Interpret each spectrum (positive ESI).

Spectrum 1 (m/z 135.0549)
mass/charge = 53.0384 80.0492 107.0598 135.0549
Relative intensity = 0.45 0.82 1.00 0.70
ann = [C4H5+ (C3H2N2O lost)] [C5H6N+ (C2HNO lost)] [C6H7N2+ (CO lost)] [C7H7N2O+ precursor]
The ion is C7H7N2O+. Confidence 1.00. RT = 10.5 min CE 35.

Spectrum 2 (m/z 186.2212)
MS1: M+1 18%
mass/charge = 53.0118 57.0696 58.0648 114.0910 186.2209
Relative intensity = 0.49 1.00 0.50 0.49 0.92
ann = - [C4H9+] [C3H8N+] - [C12H28N+ precursor]
The ion is C12H28N+. Class: Organonitrogen compounds. Confidence 1.00. RT = 10.3 min CE 35.

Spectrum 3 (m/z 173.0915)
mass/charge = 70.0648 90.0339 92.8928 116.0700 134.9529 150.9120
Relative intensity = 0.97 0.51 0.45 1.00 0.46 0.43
ann = [C4H8N+] [C6H4N+ (CH9NO3 lost)] - [C5H10NO2+ (C2H3NO lost)] - -
The ion is C7H13N2O3+. Class: Carboxylic acids and derivatives. May be an in-source fragment. Confidence 1.00. RT = 10.3 min CE 35.

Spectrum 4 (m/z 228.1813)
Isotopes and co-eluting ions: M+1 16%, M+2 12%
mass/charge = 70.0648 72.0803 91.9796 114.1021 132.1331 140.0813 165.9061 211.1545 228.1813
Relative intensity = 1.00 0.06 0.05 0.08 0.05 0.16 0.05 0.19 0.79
ann = [C4H8N+] [C4H10N+] - [C5H12N3+] - [C6H10N3O+ (C4H12N2 lost)] - [C10H19N4O+ (NH3 lost)] [C10H22N5O+ precursor]
C10H22N5O+; most likely C10H21N5O as [M+H]+. No structure assigned. Class: Carboxylic acids and derivatives. Confidence 0.98. RT = 10.3 min CE 35.
Structure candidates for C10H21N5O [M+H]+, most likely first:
  N=C(N)NCCCCNC(=O)C1CCCN1 (in silico) 0.16
  other 0.84

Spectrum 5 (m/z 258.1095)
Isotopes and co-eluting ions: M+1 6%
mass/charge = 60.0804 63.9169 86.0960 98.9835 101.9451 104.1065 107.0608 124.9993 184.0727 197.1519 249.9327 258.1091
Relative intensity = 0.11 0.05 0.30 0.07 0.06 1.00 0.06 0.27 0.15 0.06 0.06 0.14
ann = [C3H10N+] - [C5H12N+] [H4O4P+] - [C5H14NO+] - [C2H6O4P+] [C5H15NO4P+ (C3H6O2 lost)] - - [C8H21NO6P+ precursor]
[M+H]+, C8H20NO6P, C[N+](C)(C)CCOP(=O)([O-])OCC(O)CO, Glycero-3-phosphocholine [level 2]. Class: Lipids and lipid-like molecules / Glycerophospholipids. RT = 10.6 min CE 35.

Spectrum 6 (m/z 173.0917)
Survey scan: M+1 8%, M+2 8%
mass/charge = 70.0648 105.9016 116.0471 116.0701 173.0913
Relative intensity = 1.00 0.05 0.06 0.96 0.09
ann = [C4H8N+] - - [C5H10NO2+ (C2H3NO lost)] [C7H13N2O3+ precursor]
The ion is C7H13N2O3+. Class: Carboxylic acids and derivatives. May be an in-source fragment. Confidence 1.00. RT = 10.3 min CE 35.

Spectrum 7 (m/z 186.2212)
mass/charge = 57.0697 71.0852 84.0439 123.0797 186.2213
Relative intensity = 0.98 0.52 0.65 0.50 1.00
ann = [C4H9+] [C5H11+] - - [C12H28N+ precursor]
The ion is C12H28N+. Class: Organonitrogen compounds. Confidence 1.00. RT = 10.5 min CE 35.

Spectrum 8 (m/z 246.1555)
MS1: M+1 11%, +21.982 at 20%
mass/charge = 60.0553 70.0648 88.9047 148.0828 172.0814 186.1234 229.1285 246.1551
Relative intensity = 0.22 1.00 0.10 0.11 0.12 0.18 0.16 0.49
ann = - [C4H8N+] - - [C5H10N5O2+ (C4H10O lost)] [C8H16N3O2+ (CH4N2O lost)] [C9H17N4O3+ (NH3 lost)] [C9H20N5O3+ precursor]
C9H20N5O3+; most likely C9H19N5O3 as [M+H]+. No structure assigned. Class: Carboxylic acids and derivatives. Confidence 0.96. RT = 10.5 min CE 35.
Structure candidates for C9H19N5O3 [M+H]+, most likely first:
  Arginylalanine, CC(NC(=O)C(N)CCCNC(=N)N)C(=O)O 0.10
  other 0.90

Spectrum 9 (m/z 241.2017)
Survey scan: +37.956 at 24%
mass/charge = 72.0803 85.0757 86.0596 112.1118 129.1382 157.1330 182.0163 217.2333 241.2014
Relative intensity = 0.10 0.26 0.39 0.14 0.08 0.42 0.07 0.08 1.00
ann = [C4H10N+] [C4H9N2+] [C4H8NO+] [C7H14N+] [C7H17N2+] [C8H17N2O+ (C4H8N2 lost)] - - [C12H25N4O+ precursor]
C12H25N4O+; most likely C12H24N4O as [M+H]+. No structure assigned. Class: Carboxylic acids and derivatives. Confidence 0.95. RT = 10.3 min CE 35.

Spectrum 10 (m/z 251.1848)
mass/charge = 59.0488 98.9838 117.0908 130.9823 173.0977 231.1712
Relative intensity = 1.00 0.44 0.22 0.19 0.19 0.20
ann = [C3H7O+] - [C6H13O2+] - - -
C12H27O5+; most likely C12H26O5 as [M+H]+. No structure assigned. Class: Organooxygen compounds. Confidence 0.92. RT = 10.5 min CE 35.
Structure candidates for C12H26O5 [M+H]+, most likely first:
  Tetrapropylene glycol, CC(O)COC(C)COC(C)COC(C)CO 0.46
  3-[3-[3-(3-hydroxypropoxy)propoxy]propoxy]propan-1-ol, OCCCOCCCOCCCOCCCO 0.10
  CC(O)COCC(C)OC(C)COCC(C)O 0.06
  CC(O)COC(C)COCC(C)OCC(C)O 0.06
  1-[2-[2-(2-hydroxypropoxy)propoxy]propoxy]propan-2-ol, CC(O)COCC(C)OCC(C)OCC(C)O 0.06
  other 0.26

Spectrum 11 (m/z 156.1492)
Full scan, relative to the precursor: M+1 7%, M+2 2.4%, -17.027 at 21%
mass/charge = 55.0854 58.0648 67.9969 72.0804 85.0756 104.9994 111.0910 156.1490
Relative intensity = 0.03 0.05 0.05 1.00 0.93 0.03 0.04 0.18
ann = - [C3H8N+ (C5H10N2 lost)] - [C4H10N+ (C4H8N2 lost)] [C4H9N2+ (C4H9N lost)] - - [C8H18N3+ precursor]
C8H18N3+; most likely C8H17N3 as [M+H]+. No structure assigned. Confidence 0.92. RT = 10.5 min CE 35.

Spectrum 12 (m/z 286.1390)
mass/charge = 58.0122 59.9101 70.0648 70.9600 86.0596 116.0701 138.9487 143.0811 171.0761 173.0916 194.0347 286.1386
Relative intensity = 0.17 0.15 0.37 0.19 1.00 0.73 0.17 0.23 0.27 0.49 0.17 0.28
ann = - - [C4H8N+] - [C4H8NO+] [C5H10NO2+] - [C6H11N2O2+] [C7H11N2O3+] [C7H13N2O3+] - [C12H20N3O5+ precursor]
C12H20N3O5+; most likely C12H19N3O5 as [M+H]+. No structure assigned. Class: Carboxylic acids and derivatives. Confidence 0.97. RT = 10.3 min CE 35.
Structure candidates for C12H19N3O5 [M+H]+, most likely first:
  O=C(NCC(=O)N1CCCC1C(=O)O)C1CC(O)CN1 (in silico) 0.22
  other 0.78

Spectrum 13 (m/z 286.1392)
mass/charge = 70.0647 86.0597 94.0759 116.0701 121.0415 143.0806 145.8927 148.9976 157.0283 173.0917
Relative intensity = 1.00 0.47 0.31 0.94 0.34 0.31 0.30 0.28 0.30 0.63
ann = [C4H8N+] [C4H8NO+] - [C5H10NO2+] - [C6H11N2O2+] - - - [C7H13N2O3+]
C12H20N3O5+; most likely C12H19N3O5 as [M+H]+. No structure assigned. Class: Carboxylic acids and derivatives. Confidence 0.94. RT = 10.4 min CE 35.
Structure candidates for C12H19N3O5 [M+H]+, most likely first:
  O=C(NCC(=O)N1CCCC1C(=O)O)C1CC(O)CN1 (in silico) 0.22
  other 0.78

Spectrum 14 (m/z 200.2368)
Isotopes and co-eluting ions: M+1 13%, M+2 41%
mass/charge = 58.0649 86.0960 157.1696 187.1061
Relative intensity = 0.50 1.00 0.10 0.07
ann = [C3H8N+] [C5H12N+] - -
The ion is C13H30N+. Class: Organonitrogen compounds. Confidence 1.00. RT = 11.9 min CE 35.
Structure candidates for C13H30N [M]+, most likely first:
  diethyl-methyl-octylazanium, CCCCCCCC[N+](C)(CC)CC 0.10
  triethyl(heptyl)azanium, CCCCCCC[N+](CC)(CC)CC 0.04
  other 0.86

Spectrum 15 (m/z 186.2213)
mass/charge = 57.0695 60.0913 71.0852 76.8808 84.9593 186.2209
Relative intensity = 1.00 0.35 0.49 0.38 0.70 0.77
ann = [C4H9+] - [C5H11+] - - [C12H28N+ precursor]
The ion is C12H28N+. Class: Organonitrogen compounds. Confidence 0.99. RT = 11.5 min CE 35.

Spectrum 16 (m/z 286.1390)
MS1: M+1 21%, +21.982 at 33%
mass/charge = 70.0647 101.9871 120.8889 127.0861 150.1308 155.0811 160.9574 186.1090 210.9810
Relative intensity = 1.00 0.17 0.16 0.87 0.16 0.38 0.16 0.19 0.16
ann = [C4H8N+] - - [C6H11N2O+] - [C7H11N2O2+] - - -
The ion is C12H20N3O5+. Class: Carboxylic acids and derivatives. Confidence 0.97. RT = 10.6 min CE 35.
Structure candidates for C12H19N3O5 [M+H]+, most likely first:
  Glycyl-prolyl-hydroxyproline, NCC(=O)N1CCCC1C(=O)N1CC(O)CC1C(=O)O 0.22
  Gly-Pro-Hyp, NCC(=O)N1CCCC1C(=O)N1CCC(O)C1C(=O)O 0.12
  other 0.66

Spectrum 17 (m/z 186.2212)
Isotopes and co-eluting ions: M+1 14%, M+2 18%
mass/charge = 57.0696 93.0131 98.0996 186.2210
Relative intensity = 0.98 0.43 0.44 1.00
ann = [C4H9+] - - [C12H28N+ precursor]
The ion is C12H28N+. Class: Organonitrogen compounds. Confidence 0.95. RT = 11.9 min CE 35.

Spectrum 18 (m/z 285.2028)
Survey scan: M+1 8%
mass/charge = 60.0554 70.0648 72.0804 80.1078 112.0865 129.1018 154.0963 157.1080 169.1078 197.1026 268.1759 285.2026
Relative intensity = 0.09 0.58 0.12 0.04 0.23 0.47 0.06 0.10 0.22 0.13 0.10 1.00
ann = - [C4H8N+] [C4H10N+] - [C5H10N3+] [C6H13N2O+] [C7H12N3O+] [C6H13N4O+] [C7H13N4O+] [C8H13N4O2+ (C4H12N2 lost)] [C12H22N5O2+ (NH3 lost)] [C12H25N6O2+ precursor]
C12H25N6O2+; most likely C12H24N6O2 as [M+H]+. No structure assigned. Class: Carboxylic acids and derivatives. Confidence 1.00. RT = 10.8 min CE 35.
Structure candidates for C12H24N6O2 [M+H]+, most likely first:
  NC(N)=NCCCC(N)C(=O)NCC(=O)N1CCCC1 (in silico) 0.22
  other 0.78

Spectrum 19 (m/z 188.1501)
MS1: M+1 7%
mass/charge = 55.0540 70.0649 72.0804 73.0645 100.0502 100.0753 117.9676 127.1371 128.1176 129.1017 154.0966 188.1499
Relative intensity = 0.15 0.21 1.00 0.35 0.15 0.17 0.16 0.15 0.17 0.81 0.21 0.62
ann = [C4H7+] [C4H8N+] [C4H10N+] [C4H9O+] [C3H6N3O+ (C4H12N2 lost)] [C5H10NO+ (C2H8N4 lost)] - - [C6H14N3+ (CH4N2O lost)] [C6H13N2O+ (CH5N3 lost)] - [C7H18N5O+ precursor]
C7H18N5O+; most likely C7H17N5O as [M+H]+. No structure assigned. Class: Carboxylic acids and derivatives. Confidence 0.96. RT = 11.2 min CE 35.
Structure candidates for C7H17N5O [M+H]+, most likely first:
  N=C(N)NCCCCNC(=O)CN (in silico) 0.12
  N=C(N)NCC(=O)NCCCCN (in silico) 0.10
  other 0.78

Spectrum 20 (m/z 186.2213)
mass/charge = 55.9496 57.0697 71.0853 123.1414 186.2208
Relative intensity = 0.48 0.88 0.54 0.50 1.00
ann = - [C4H9+] [C5H11+] - [C12H28N+ precursor]
The ion is C12H28N+. Class: Organonitrogen compounds. Confidence 1.00. RT = 11.4 min CE 35.

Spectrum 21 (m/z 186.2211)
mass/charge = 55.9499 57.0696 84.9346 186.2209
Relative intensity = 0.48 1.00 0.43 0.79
ann = - [C4H9+] - [C12H28N+ precursor]
The ion is C12H28N+. Class: Organonitrogen compounds. Confidence 0.99. RT = 11.3 min CE 35.

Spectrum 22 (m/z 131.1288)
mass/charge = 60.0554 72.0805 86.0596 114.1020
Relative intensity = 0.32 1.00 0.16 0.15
ann = - [C4H10N+ from *CCCCN] - [C5H12N3+ (NH3 lost)]
Best structure, with high confidence: Agmatine, N=C(N)NCCCCN (C5H14N4, [M+H]+). Class: Organonitrogen compounds. Confidence 0.94. RT = 11.0 min CE 35.
Structure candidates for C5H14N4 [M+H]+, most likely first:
  Agmatine, N=C(N)NCCCCN 0.94
  other 0.06

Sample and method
Sample origin: Homo sapiens
MS platform: Obitrap ID-X Tribrid
Study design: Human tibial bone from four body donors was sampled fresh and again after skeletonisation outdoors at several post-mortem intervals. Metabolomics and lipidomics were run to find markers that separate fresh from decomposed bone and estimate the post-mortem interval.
Time: 2-10 days (fresh, pre-placement)
Clinical group: deceased body donor
Material: tibial bone
Method: HILIC, positive ESI, metabolomics
Decomposition stage: Fresh
Dataset: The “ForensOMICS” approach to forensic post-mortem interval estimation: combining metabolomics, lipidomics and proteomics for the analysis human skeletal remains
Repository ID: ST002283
